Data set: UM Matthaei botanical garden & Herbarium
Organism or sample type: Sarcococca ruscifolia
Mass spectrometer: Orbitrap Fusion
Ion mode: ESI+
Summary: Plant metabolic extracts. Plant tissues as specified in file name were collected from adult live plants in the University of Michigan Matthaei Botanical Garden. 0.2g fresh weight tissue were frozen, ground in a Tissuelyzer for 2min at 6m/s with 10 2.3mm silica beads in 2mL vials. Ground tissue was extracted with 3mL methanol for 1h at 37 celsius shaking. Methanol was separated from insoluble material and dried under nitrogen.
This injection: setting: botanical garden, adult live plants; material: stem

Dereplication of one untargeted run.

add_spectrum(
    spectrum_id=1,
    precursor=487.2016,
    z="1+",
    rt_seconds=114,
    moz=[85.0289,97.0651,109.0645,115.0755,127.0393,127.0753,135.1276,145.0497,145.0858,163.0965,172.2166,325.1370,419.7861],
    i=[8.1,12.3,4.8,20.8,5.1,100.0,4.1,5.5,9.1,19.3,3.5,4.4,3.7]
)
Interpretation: Tentative composition C19H35O14+. Confidence 0.62.
Peaks:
- 163.0965: C7H15O4+
- 145.0858: C7H13O3+
- 145.0497: C6H9O4+
- 127.0753: C7H11O2+
- 127.0393: C6H7O3+
- 115.0755: C6H11O2+
- 109.0645: C7H9O+
- 97.0651: C6H9O+
- 85.0289: C4H5O2+

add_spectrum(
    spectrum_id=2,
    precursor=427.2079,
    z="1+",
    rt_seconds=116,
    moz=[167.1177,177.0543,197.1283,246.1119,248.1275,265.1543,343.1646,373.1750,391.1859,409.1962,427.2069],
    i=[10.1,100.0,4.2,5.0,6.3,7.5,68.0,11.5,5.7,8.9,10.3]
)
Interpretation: C20H31N2O8+; most likely C20H30N2O8 as [M+H]+. No structure assigned. Confidence 0.98.
Peaks:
- 427.2069: precursor
- 409.1962: C20H29N2O7+
- 391.1859: C20H27N2O6+
- 373.1750: C20H25N2O5+
- 343.1646: C19H23N2O4+
- 265.1543: C14H21N2O3+
- 248.1275: C14H18NO3+
- 246.1119: C14H16NO3+
- 197.1283: C10H17N2O2+
- 177.0543: C10H9O3+
- 167.1177: C9H15N2O+
Chance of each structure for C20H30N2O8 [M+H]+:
- COc1cc(C=CC(=O)NCCCCNCC(=O)C(O)C(O)C(O)CO)ccc1O (in silico): 0.22
- something else: 0.78

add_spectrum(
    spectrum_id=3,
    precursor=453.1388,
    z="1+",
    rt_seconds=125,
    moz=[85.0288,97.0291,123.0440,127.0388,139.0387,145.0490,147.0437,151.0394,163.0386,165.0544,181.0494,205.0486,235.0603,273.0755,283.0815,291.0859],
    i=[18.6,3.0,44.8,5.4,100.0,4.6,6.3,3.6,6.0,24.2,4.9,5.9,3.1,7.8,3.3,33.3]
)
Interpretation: C21H25O11+; most likely C21H24O11 as [M+H]+. No structure assigned. Confidence 0.97.
Peaks:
- 291.0859: C15H15O6+
- 273.0755: C15H13O5+
- 205.0486: C11H9O4+
- 181.0494: C9H9O4+
- 165.0544: C9H9O3+
- 163.0386: C9H7O3+
- 147.0437: C9H7O2+
- 145.0490: C6H9O4+
- 139.0387: C7H7O3+
- 127.0388: C6H7O3+
- 123.0440: C7H7O2+
- 85.0288: C4H5O2+
Chance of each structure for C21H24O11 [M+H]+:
- Catechin 7-O-glucopyranoside, OCC1OC(Oc2cc(O)c3c(c2)OC(c2ccc(O)c(O)c2)C(O)C3)C(O)C(O)C1O: 0.50
- Catechin-5-O-glucoside, OCC1OC(Oc2cc(O)cc3c2CC(O)C(c2ccc(O)c(O)c2)O3)C(O)C(O)C1O: 0.17
- Catechin 4'-O-glucopyranoside, OCC1OC(Oc2ccc(C3Oc4cc(O)cc(O)c4CC3O)cc2O)C(O)C(O)C1O: 0.07
- Catechin 3'-glucoside, OCC1OC(Oc2cc(C3Oc4cc(O)cc(O)c4CC3O)ccc2O)C(O)C(O)C1O: 0.05
- something else: 0.21

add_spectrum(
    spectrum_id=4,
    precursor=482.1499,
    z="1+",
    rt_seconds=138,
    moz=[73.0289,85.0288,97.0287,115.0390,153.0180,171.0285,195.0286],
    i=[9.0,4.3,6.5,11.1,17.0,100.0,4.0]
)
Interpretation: C18H28NO14+; most likely C18H24O14 as [M+NH4]+. No structure assigned. Confidence 0.99.
Peaks:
- 195.0286: C9H7O5+
- 171.0285: C7H7O5+
- 153.0180: C7H5O4+
- 115.0390: C5H7O3+
- 97.0287: C5H5O2+
- 85.0288: C4H5O2+
- 73.0289: C3H5O2+

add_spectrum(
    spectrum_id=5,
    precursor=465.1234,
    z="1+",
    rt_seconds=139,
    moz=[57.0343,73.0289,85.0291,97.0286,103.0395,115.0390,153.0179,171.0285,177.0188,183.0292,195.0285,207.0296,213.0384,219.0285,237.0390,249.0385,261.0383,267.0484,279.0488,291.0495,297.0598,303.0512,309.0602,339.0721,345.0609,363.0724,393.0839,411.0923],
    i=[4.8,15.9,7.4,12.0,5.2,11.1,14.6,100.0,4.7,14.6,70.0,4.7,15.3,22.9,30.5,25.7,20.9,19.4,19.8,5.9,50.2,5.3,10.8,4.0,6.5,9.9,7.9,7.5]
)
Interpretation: C18H25O14+; most likely C18H24O14 as [M+H]+. No structure assigned. Confidence 0.99.
Peaks:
- 411.0923: C18H19O11+
- 345.0609: C17H13O8+
- 297.0598: C13H13O8+
- 249.0385: C12H9O6+
- 237.0390: C11H9O6+
- 219.0285: C11H7O5+
- 213.0384: C9H9O6+
- 207.0296: C10H7O5+
- 195.0285: C9H7O5+
- 183.0292: C8H7O5+
- 177.0188: C9H5O4+
- 171.0285: C7H7O5+
- 153.0179: C7H5O4+
- 115.0390: C5H7O3+
- 103.0395: C4H7O3+
- 97.0286: C5H5O2+
- 85.0291: C4H5O2+
- 73.0289: C3H5O2+
- 57.0343: C3H5O+
